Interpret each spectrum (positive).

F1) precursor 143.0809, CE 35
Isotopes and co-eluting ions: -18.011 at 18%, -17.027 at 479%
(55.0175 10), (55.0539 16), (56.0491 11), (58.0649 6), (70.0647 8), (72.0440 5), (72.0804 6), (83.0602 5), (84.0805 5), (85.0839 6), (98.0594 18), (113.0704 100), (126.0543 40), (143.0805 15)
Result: Ion formula C6H11N2O2+; adduct and structure open. (p = 0.97). Retention 229 s.
Peak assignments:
55.0175 C3H3O+ loss of C3H8N2O
55.0539 C4H7+ loss of C2H4N2O2
56.0491 C3H6N+ loss of C3H5NO2
58.0649 C3H8N+ loss of C3H3NO2
70.0647 C4H8N+ loss of C2H3NO2
72.0440 C3H6NO+ loss of C3H5NO
72.0804 C4H10N+ loss of C2HNO2
83.0602 C4H7N2+ loss of C2H4O2
84.0805 C5H10N+ loss of CHNO2
98.0594 C5H8NO+ loss of CH3NO
113.0704 C5H9N2O+ loss of CH2O
126.0543 C6H8NO2+ loss of NH3
143.0805 precursor

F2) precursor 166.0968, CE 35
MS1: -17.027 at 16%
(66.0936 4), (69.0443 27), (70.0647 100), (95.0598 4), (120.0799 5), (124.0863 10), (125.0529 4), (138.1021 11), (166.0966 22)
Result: Ion formula C8H12N3O+; adduct and structure open. (p = 0.99). Retention 229 s.
Peak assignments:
69.0443 C3H5N2+ loss of C5H7NO
70.0647 C4H8N+ loss of C4H4N2O
95.0598 C5H7N2+ loss of C3H5NO
124.0863 C6H10N3+ loss of C2H2O
138.1021 C7H12N3+ loss of CO
166.0966 precursor

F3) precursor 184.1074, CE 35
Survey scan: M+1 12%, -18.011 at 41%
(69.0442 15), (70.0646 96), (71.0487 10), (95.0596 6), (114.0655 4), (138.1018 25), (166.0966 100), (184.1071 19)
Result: Ion formula C8H14N3O2+; adduct and structure open. (p = 0.99). Retention 230 s.
Peak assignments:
69.0442 C3H5N2+
70.0646 C4H8N+
71.0487 C4H7O+
95.0596 C5H7N2+ loss of C3H7NO2
138.1018 C7H12N3+ loss of CH2O2
166.0966 C8H12N3O+ loss of H2O
184.1071 precursor

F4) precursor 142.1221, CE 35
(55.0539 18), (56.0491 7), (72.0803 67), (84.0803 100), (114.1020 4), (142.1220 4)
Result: Ion formula C8H16NO+; adduct and structure open. Possibly formed in the source. (p = 1.00). Retention 231 s.
Peak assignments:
55.0539 C4H7+ loss of C4H9NO
56.0491 C3H6N+ loss of C5H10O
72.0803 C4H10N+ loss of C4H6O
84.0803 C5H10N+ loss of C3H6O
142.1220 precursor

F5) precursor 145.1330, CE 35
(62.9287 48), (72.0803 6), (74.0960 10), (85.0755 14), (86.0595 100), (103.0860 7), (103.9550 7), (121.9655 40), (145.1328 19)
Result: Likely formula C7H16N2O ([M+H]+, ion C7H17N2O+). (p = 0.94). Retention 232 s.
Peak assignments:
72.0803 C4H10N+ loss of C3H7NO
74.0960 C4H12N+ loss of C3H5NO
85.0755 C4H9N2+ loss of C3H8O
86.0595 C4H8NO+ loss of C3H9N
103.0860 C4H11N2O+ loss of C3H6
145.1328 precursor

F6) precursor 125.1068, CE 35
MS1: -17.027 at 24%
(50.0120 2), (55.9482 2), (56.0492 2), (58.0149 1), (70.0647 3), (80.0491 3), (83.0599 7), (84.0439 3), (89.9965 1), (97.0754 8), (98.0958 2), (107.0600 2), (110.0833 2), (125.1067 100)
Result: Ion formula C7H13N2+; adduct and structure open. (p = 0.98). Retention 232 s.
Peak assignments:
56.0492 C3H6N+ loss of C4H7N
70.0647 C4H8N+ loss of C3H5N
80.0491 C5H6N+ loss of C2H7N
83.0599 C4H7N2+ loss of C3H6
97.0754 C5H9N2+ loss of C2H4
98.0958 C6H12N+ loss of HCN
125.1067 precursor

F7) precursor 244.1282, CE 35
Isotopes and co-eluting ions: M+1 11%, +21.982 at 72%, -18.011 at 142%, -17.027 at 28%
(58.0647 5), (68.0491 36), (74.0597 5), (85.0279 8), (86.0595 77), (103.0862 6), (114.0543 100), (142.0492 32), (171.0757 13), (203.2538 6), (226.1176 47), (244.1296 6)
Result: Ion formula C10H18N3O4+; adduct and structure open. Class: Carboxylic acids and derivatives. (p = 0.99). Retention 232 s.
Peak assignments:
58.0647 C3H8N+
68.0491 C4H6N+
74.0597 C3H8NO+
85.0279 C4H5O2+
86.0595 C4H8NO+
103.0862 C4H11N2O+
114.0543 C5H8NO2+
142.0492 C6H8NO3+
171.0757 C7H11N2O3+ loss of C3H7NO
226.1176 C10H16N3O3+ loss of H2O
244.1296 precursor

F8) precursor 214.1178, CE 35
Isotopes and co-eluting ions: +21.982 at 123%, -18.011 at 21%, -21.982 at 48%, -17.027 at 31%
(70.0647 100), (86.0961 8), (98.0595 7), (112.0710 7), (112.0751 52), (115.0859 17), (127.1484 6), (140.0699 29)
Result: Ion formula C9H16N3O3+; adduct and structure open. Class: Carboxylic acids and derivatives. (p = 1.00). Retention 232 s.
Peak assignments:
70.0647 C4H8N+
86.0961 C5H12N+
98.0595 C5H8NO+
112.0751 C6H10NO+
115.0859 C5H11N2O+ loss of C4H5NO2
140.0699 C7H10NO2+ loss of C2H6N2O

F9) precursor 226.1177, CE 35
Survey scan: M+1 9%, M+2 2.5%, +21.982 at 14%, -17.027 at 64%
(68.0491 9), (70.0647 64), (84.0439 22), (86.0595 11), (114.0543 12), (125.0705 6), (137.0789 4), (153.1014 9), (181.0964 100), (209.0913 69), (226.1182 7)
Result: Ion formula C10H16N3O3+; adduct and structure open. (p = 1.00) Co-elutes with F7, which gives this ion as a fragment: possibly formed in the source. Retention 234 s.
Peak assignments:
68.0491 C4H6N+
70.0647 C4H8N+
84.0439 C4H6NO+
86.0595 C4H8NO+
114.0543 C5H8NO2+
125.0705 C6H9N2O+
153.1014 C8H13N2O+ loss of C2H3NO2
181.0964 C9H13N2O2+ loss of CH3NO
209.0913 C10H13N2O3+ loss of NH3
226.1182 precursor

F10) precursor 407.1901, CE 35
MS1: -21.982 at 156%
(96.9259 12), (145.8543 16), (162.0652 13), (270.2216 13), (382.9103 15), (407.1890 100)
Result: Not annotated. Retention 239 s.

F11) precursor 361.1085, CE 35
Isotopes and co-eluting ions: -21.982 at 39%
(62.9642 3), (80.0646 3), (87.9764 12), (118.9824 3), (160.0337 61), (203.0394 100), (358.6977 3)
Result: No confident match or formula. Retention 240 s.

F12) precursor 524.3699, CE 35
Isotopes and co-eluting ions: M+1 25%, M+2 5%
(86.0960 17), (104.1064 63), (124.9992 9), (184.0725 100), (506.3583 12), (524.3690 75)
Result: Fragments are those of a lysophosphatidylcholine. Mass fits LPC 18:0, C26H54NO7P, as [M+H]+. Retention 241 s.
Peak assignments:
86.0960 C5H12N+
104.1064 C5H14NO+
124.9992 C2H6O4P+
184.0725 C5H15NO4P+
506.3583 C26H53NO6P+ loss of H2O
524.3690 precursor

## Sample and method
Organism or sample type: Homo sapiens
Acquired on: Obitrap ID-X Tribrid
Study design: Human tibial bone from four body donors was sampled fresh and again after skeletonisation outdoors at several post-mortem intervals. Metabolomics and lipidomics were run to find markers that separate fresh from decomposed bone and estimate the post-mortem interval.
Clinical group: deceased body donor
Decomposition stage: Fresh
Time: 2-10 days (fresh, pre-placement)
Method: HILIC, positive ESI, metabolomics
Material: tibial bone
Title: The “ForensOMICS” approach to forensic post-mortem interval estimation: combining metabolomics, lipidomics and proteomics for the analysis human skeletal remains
